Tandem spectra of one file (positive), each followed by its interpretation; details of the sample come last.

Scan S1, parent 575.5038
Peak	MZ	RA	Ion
1	55.0550	5	C4H7+
2	57.0706	23	C4H9+
3	67.0549	22	C5H7+
4	69.0705	11	C5H9+
5	71.0862	22	C5H11+
6	79.0547	4	C6H7+
7	81.0704	37	C6H9+
8	83.0860	16	C6H11+
9	85.1017	15	C6H13+
10	91.0549	3	C7H7+
11	93.0703	8	C7H9+
12	95.0859	40	C7H11+
13	97.1015	10	C7H13+
14	99.0807	2	C6H11O+
15	105.0701	2	C8H9+
16	107.0858	5	C8H11+
17	109.1014	25	C8H13+
18	111.1171	3	C8H15+
19	119.0857	3	C9H11+
20	121.1014	6	C9H13+
21	123.1169	14	C9H15+
22	133.1012	4	C10H13+
23	135.1167	4	C10H15+
24	137.1324	7	C10H17+
25	147.1168	4	C11H15+
26	149.1325	3	C11H17+
27	151.1483	3	C11H19+
28	153.1272	2	C10H17O+
29	161.1324	4	C12H17+
30	163.1479	3	C12H19+
31	175.1482	3	C13H19+
32	189.1629	2
33	239.2367	10	C16H31O+
34	245.2252	2
35	263.2368	10	C18H31O+
36	575.5030	100	precursor
Annotation: Composition C37H67O4+; not identified further. Class: Glycerolipids. (p = 1.00). tR 7.2 min.

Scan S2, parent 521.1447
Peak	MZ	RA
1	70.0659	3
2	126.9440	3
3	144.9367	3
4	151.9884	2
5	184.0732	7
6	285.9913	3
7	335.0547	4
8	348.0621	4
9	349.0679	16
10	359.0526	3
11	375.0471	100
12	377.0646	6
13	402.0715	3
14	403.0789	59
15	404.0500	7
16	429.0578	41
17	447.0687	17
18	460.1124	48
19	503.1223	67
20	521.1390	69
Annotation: Not annotated. tR 7.2 min.

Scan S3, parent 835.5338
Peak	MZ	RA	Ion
1	67.0549	6	C5H7+
2	69.0706	3
3	71.0863	6	C5H11+
4	81.0704	10	C6H9+
5	83.0860	5	C6H11+
6	85.1017	3
7	93.0702	2
8	95.0860	12	C7H11+
9	97.1014	3
10	109.1013	7	C8H13+
11	123.1169	6	C9H15+
12	137.1331	2
13	239.2369	5	C16H31O+
14	263.2368	5	C18H31O+
15	313.2727	6	C19H37O3+
16	575.5034	100	C37H67O4+
Annotation: Likely formula C43H79O13P ([M+H]+, ion C43H80O13P+). Class: Glycerophospholipids. (p = 0.97). tR 7.2 min.

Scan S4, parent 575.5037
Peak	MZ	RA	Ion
1	55.0550	5	C4H7+
2	57.0707	25	C4H9+
3	67.0549	22	C5H7+
4	69.0705	12	C5H9+
5	71.0862	24	C5H11+
6	79.0548	4	C6H7+
7	81.0704	37	C6H9+
8	83.0861	18	C6H11+
9	85.1017	17	C6H13+
10	91.0546	2	C7H7+
11	93.0704	7	C7H9+
12	95.0859	40	C7H11+
13	97.0652	1
14	97.1016	11	C7H13+
15	99.0806	2
16	105.0702	3	C8H9+
17	107.0859	5	C8H11+
18	109.1015	25	C8H13+
19	111.1171	3	C8H15+
20	119.0857	3	C9H11+
21	121.1012	6	C9H13+
22	123.1170	16	C9H15+
23	133.1012	5	C10H13+
24	135.1169	6	C10H15+
25	137.1325	7	C10H17+
26	147.1167	4	C11H15+
27	149.1327	3	C11H17+
28	151.1480	3	C11H19+
29	161.1325	3	C12H17+
30	163.1481	3	C12H19+
31	165.1638	2	C12H21+
32	175.1480	4	C13H19+
33	239.2369	10	C16H31O+
34	245.2254	3	C18H29+
35	263.2367	9	C18H31O+
36	575.5032	100	precursor
Annotation: Composition C37H67O4+; not identified further. Class: Glycerolipids. (p = 1.00). tR 7.2 min.

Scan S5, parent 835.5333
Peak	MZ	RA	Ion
1	67.0550	5	C5H7+
2	69.0706	4
3	71.0861	6	C5H11+
4	81.0704	12	C6H9+
5	83.0861	4	C6H11+
6	85.1018	3
7	93.0703	2
8	95.0859	13	C7H11+
9	97.1016	3
10	107.0859	2
11	109.1016	9	C8H13+
12	123.1169	6	C9H15+
13	137.1326	2
14	239.2374	6	C16H31O+
15	263.2376	3
16	313.2733	5	C19H37O3+
17	337.2751	3
18	575.5034	100	C37H67O4+
Annotation: Likely formula C43H79O13P ([M+H]+, ion C43H80O13P+). Class: Glycerophospholipids. (p = 0.97). tR 7.2 min.

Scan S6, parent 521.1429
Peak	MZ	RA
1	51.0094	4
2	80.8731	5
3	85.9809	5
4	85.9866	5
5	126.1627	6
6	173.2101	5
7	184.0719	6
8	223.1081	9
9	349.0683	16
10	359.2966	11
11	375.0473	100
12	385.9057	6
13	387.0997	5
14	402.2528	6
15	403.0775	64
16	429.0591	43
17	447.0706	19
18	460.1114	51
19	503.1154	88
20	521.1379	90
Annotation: Unknown. tR 7.2 min.

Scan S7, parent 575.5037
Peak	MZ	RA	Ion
1	55.0550	4	C4H7+
2	57.0707	24	C4H9+
3	67.0549	24	C5H7+
4	69.0706	13	C5H9+
5	71.0862	23	C5H11+
6	79.0549	4	C6H7+
7	81.0704	40	C6H9+
8	83.0861	18	C6H11+
9	85.1017	17	C6H13+
10	91.0548	3	C7H7+
11	93.0703	7	C7H9+
12	95.0859	40	C7H11+
13	97.0653	1
14	97.1016	11	C7H13+
15	99.0808	2
16	99.1174	2	C7H15+
17	105.0701	2	C8H9+
18	107.0858	5	C8H11+
19	109.1015	25	C8H13+
20	111.1170	3	C8H15+
21	119.0858	3	C9H11+
22	121.1013	6	C9H13+
23	123.1169	16	C9H15+
24	133.1012	5	C10H13+
25	135.1168	5	C10H15+
26	137.1325	8	C10H17+
27	147.1163	4	C11H15+
28	149.1325	4	C11H17+
29	151.1479	4	C11H19+
30	161.1324	3	C12H17+
31	163.1484	3	C12H19+
32	175.1480	3	C13H19+
33	239.2368	11	C16H31O+
34	245.2260	3	C18H29+
35	263.2369	9	C18H31O+
36	575.5032	100	precursor
Annotation: Composition C37H67O4+; not identified further. Class: Glycerolipids. (p = 1.00). tR 7.2 min.

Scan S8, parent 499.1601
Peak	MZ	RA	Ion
1	50.0749	3
2	69.0911	3
3	81.0810	3
4	86.8984	3
5	99.9285	3
6	327.0873	18	C18H15O6+
7	337.0710	8	C19H13O6+
8	353.0653	11	C19H13O7+
9	379.0820	11	C21H15O7+
10	407.0755	25
11	425.0865	100	C22H17O9+ (C4H10O lost)
12	481.1513	7	C26H25O9+ (H2O lost)
Annotation: Ion formula probably C26H27O10+. (p = 0.61). tR 7.2 min.

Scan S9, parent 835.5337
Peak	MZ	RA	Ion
1	67.0549	5	C5H7+
2	69.0705	3
3	71.0862	7	C5H11+
4	81.0704	11	C6H9+
5	83.0861	4	C6H11+
6	85.1018	4	C6H13+
7	95.0858	13	C7H11+
8	97.1015	3
9	109.1016	7	C8H13+
10	121.1012	2
11	123.1168	5	C9H15+
12	137.1323	3
13	161.1324	2
14	239.2366	6	C16H31O+
15	263.2384	4	C18H31O+
16	313.2731	4	C19H37O3+
17	337.2724	2
18	575.5032	100	C37H67O4+
Annotation: Likely formula C43H79O13P ([M+H]+, ion C43H80O13P+). Class: Glycerophospholipids. (p = 0.97). tR 7.2 min.

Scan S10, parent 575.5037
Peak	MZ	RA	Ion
1	55.0550	5	C4H7+
2	57.0707	24	C4H9+
3	67.0549	24	C5H7+
4	69.0705	13	C5H9+
5	71.0862	23	C5H11+
6	79.0548	5	C6H7+
7	81.0704	38	C6H9+
8	83.0861	19	C6H11+
9	85.1017	17	C6H13+
10	91.0547	2	C7H7+
11	93.0703	7	C7H9+
12	95.0859	44	C7H11+
13	97.0651	2	C6H9O+
14	97.1016	11	C7H13+
15	99.0807	2	C6H11O+
16	105.0702	2	C8H9+
17	107.0857	6	C8H11+
18	109.1014	26	C8H13+
19	111.1172	3	C8H15+
20	119.0855	3	C9H11+
21	121.1012	7	C9H13+
22	123.1170	17	C9H15+
23	125.1327	2	C9H17+
24	133.1011	5	C10H13+
25	135.1169	4	C10H15+
26	137.1325	7	C10H17+
27	147.1167	3	C11H15+
28	149.1325	3	C11H17+
29	151.1481	3	C11H19+
30	161.1321	4	C12H17+
31	163.1477	3	C12H19+
32	175.1481	4	C13H19+
33	239.2368	10	C16H31O+
34	245.2259	2	C18H29+
35	263.2368	10	C18H31O+
36	575.5032	100	precursor
Annotation: Composition C37H67O4+; not identified further. Class: Glycerolipids. (p = 1.00). tR 7.3 min.

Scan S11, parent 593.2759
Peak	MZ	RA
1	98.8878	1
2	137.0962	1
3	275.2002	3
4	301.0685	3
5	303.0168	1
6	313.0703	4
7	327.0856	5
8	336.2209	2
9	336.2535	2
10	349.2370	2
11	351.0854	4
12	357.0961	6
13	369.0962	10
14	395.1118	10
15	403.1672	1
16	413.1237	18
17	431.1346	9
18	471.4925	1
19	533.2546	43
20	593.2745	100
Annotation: Unknown. tR 7.3 min.

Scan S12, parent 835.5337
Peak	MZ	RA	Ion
1	67.0549	6	C5H7+
2	69.0705	3
3	71.0862	5	C5H11+
4	81.0704	11	C6H9+
5	83.0861	5	C6H11+
6	85.1017	4	C6H13+
7	95.0860	11	C7H11+
8	97.1016	3
9	109.1015	6	C8H13+
10	123.1172	5	C9H15+
11	137.1325	2
12	161.1322	2
13	239.2366	5	C16H31O+
14	263.2361	4	C18H31O+
15	313.2728	5	C19H37O3+
16	575.5034	100	C37H67O4+
Annotation: Likely formula C43H79O13P ([M+H]+, ion C43H80O13P+). Class: Glycerophospholipids. (p = 0.97). tR 7.3 min.

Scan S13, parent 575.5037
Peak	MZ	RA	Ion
1	55.0550	4	C4H7+
2	57.0706	25	C4H9+
3	67.0549	23	C5H7+
4	69.0705	13	C5H9+
5	71.0862	23	C5H11+
6	79.0547	4	C6H7+
7	81.0704	38	C6H9+
8	83.0860	17	C6H11+
9	85.0654	2	C5H9O+
10	85.1017	16	C6H13+
11	91.0547	3	C7H7+
12	93.0703	7	C7H9+
13	95.0859	41	C7H11+
14	97.0653	2	C6H9O+
15	97.1016	11	C7H13+
16	105.0702	2	C8H9+
17	107.0857	6	C8H11+
18	109.1014	25	C8H13+
19	111.1171	3	C8H15+
20	119.0857	3	C9H11+
21	121.1014	6	C9H13+
22	123.1169	16	C9H15+
23	125.1325	2	C9H17+
24	133.1011	5	C10H13+
25	135.1167	5	C10H15+
26	137.1324	8	C10H17+
27	147.1167	3	C11H15+
28	149.1325	3	C11H17+
29	151.1480	3	C11H19+
30	161.1324	4	C12H17+
31	163.1480	3	C12H19+
32	175.1479	3	C13H19+
33	239.2368	10	C16H31O+
34	245.2266	2	C18H29+
35	263.2367	9	C18H31O+
36	575.5030	100	precursor
Annotation: Composition C37H67O4+; not identified further. Class: Glycerolipids. (p = 1.00). tR 7.3 min.

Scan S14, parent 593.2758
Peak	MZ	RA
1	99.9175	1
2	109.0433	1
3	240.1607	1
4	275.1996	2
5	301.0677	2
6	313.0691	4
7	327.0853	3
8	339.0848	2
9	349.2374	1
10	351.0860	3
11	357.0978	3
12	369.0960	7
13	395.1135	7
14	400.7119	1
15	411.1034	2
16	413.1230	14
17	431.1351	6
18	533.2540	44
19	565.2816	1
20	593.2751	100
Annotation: No confident match or formula. tR 7.3 min.

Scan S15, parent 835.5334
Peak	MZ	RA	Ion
1	67.0550	6	C5H7+
2	69.0704	3
3	71.0861	6	C5H11+
4	81.0704	12	C6H9+
5	83.0861	6	C6H11+
6	85.1017	4	C6H13+
7	95.0859	12	C7H11+
8	97.1012	4	C7H13+
9	109.1014	8	C8H13+
10	123.1167	6	C9H15+
11	135.1166	2
12	137.1322	3
13	239.2370	6	C16H31O+
14	263.2369	5	C18H31O+
15	313.2733	5	C19H37O3+
16	575.5029	100	C37H67O4+
Annotation: Likely formula C43H79O13P ([M+H]+, ion C43H80O13P+). Class: Glycerophospholipids. (p = 0.97). tR 7.3 min.

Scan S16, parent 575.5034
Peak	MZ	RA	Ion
1	55.0550	5	C4H7+
2	57.0706	26	C4H9+
3	67.0549	22	C5H7+
4	69.0705	12	C5H9+
5	71.0862	22	C5H11+
6	79.0548	4	C6H7+
7	81.0704	36	C6H9+
8	83.0861	17	C6H11+
9	85.1017	16	C6H13+
10	91.0544	2	C7H7+
11	93.0703	7	C7H9+
12	95.0859	42	C7H11+
13	97.1015	11	C7H13+
14	99.1170	2
15	105.0702	2	C8H9+
16	107.0858	4	C8H11+
17	109.1014	25	C8H13+
18	111.1171	3	C8H15+
19	119.0858	3	C9H11+
20	121.1014	7	C9H13+
21	123.1170	18	C9H15+
22	125.1328	2	C9H17+
23	133.1011	4	C10H13+
24	135.1167	4	C10H15+
25	137.1324	7	C10H17+
26	147.1167	4	C11H15+
27	149.1325	2	C11H17+
28	151.1479	3	C11H19+
29	161.1326	4	C12H17+
30	163.1479	3	C12H19+
31	175.1479	4	C13H19+
32	221.2262	2	C16H29+
33	239.2366	11	C16H31O+
34	245.2262	3	C18H29+
35	263.2366	9	C18H31O+
36	575.5032	100	precursor
Annotation: Composition C37H67O4+; not identified further. Class: Glycerolipids. (p = 1.00). tR 7.3 min.

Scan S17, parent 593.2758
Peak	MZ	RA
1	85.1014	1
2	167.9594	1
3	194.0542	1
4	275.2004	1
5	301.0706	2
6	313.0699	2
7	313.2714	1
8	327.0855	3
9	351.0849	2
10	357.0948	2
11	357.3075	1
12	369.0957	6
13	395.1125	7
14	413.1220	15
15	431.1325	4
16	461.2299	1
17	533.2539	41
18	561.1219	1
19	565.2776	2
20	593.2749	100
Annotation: No confident match or formula. tR 7.3 min.

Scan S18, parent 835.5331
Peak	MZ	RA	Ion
1	67.0549	6	C5H7+
2	69.0706	4
3	71.0863	6	C5H11+
4	81.0704	11	C6H9+
5	83.0861	5	C6H11+
6	85.1017	5	C6H13+
7	93.0702	2
8	95.0859	11	C7H11+
9	97.1016	3
10	109.1014	8	C8H13+
11	123.1172	5	C9H15+
12	137.1324	3
13	239.2368	5	C16H31O+
14	263.2370	5	C18H31O+
15	313.2733	5	C19H37O3+
16	575.5032	100	C37H67O4+
Annotation: Likely formula C43H79O13P ([M+H]+, ion C43H80O13P+). Class: Glycerophospholipids. (p = 0.97). tR 7.3 min.

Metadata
Organism: Senna hebecarpa
Acquired on: Orbitrap Fusion
Sample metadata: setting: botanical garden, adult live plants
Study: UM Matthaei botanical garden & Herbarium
Tags: Plant peptides
